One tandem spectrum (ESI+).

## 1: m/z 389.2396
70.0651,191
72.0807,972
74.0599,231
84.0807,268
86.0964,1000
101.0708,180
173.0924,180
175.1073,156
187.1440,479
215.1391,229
Main product ions: 187.1440 C9H19N2O2+, 86.0964 C5H12N+, 72.0807 C4H10N+. Likely formula C17H32N4O6 ([M+H]+, ion C17H33N4O6+). Retention 3.4 min.

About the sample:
Source: Mus musculus
MS platform: Q Exactive
Preparation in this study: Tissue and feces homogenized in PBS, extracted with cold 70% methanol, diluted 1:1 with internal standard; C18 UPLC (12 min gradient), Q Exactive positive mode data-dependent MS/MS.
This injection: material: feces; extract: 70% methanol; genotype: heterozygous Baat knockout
Title: BAAT knockout mouse metabolome
